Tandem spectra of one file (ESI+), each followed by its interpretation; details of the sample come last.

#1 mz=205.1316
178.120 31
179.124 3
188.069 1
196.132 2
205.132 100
Ion formula C10H18N2NaO+; adduct and structure open. Estimated probability 0.94. Eluted at 3.0 min.
Assigned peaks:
- 205.132 C10H18N2NaO+ precursor
- 178.120 C9H17NNaO+ loss of HCN

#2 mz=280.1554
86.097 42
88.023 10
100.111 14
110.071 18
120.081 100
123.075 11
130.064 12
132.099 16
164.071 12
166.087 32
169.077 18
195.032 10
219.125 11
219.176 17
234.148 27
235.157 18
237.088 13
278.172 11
Ion formula C15H22NO4+; adduct and structure open. Estimated probability 0.98. Eluted at 3.1 min.
Assigned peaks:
- 235.157 C14H21NO2+•
- 234.148 C14H20NO2+ loss of CH2O2
- 219.125 C13H17NO2+•
- 166.087 C9H12NO2+ loss of C6H10O2
- 164.071 C9H10NO2+ loss of C6H12O2
- 130.064 C9H8N+ loss of C6H14O4
- 120.081 C8H10N+ loss of C7H12O4
- 100.111 C6H14N+ loss of C9H8O4
- 86.097 C5H12N+ loss of C10H10O4

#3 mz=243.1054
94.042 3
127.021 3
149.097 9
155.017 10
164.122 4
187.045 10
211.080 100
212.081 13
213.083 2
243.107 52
Ion C12H19O3S+, likely [M+H]+ of C12H18O3S; structure open. Likely class: Benzene and substituted derivatives. Estimated probability 0.93. Eluted at 3.7 min.
Assigned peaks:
- 243.107 C12H19O3S+ precursor
- 211.080 C11H15O2S+ loss of CH4O
- 155.017 C7H7O2S+ loss of C5H12O
- 149.097 C10H13O+ loss of C2H6O2S

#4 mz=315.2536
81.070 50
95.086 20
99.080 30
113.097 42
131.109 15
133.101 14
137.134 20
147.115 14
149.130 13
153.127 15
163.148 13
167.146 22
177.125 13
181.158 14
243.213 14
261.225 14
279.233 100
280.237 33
Ion formula C18H35O4+; adduct and structure open. Estimated probability 1.00. Eluted at 4.2 min.
Assigned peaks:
- 279.233 C18H31O2+ loss of 2 H2O
- 181.158 C12H21O+ loss of C6H14O3
- 163.148 C12H19+ loss of C6H16O4
- 153.127 C10H17O+ loss of C8H18O3
- 137.134 C10H17+ loss of C8H18O4
- 133.101 C10H13+ loss of C8H22O4
- 113.097 C7H13O+
- 99.080 C6H11O+
- 95.086 C7H11+
- 81.070 C6H9+

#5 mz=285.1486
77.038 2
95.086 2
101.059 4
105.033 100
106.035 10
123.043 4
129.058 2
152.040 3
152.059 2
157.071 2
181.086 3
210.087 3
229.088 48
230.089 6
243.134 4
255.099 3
Ion C18H21O3+, likely [M+H]+ of C18H20O3; structure open. Estimated probability 0.95. Eluted at 5.2 min.
Ranked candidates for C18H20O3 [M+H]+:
- (2-tert-butyl-4-methoxyphenyl) benzoate, COc1ccc(OC(=O)c2ccccc2)c(C(C)(C)C)c1 25%
- none of these 75%
Assigned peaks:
- 229.088 C14H13O3+ loss of C4H8
- 105.033 C7H5O+ loss of C11H16O2

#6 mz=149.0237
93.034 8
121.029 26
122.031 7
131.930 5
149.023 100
Ion formula C8H5O3+; adduct and structure open. Estimated probability 1.00. Eluted at 5.4 min.
Assigned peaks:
- 149.023 C8H5O3+ precursor
- 121.029 C7H5O2+ loss of CO
- 93.034 C6H5O+ loss of C2O2

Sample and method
Species: Gordonibacter pamelaeae
Mass spectrometer: maXis
Preparation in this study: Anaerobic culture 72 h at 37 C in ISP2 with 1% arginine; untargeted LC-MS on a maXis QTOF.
Strain: 3C
Time: 72 h
Medium: ISP2 with 1% arginine
Method: maXis
Setting: anaerobic, 37 C
Data set: UCSF E lenta cultures of 30 isolates
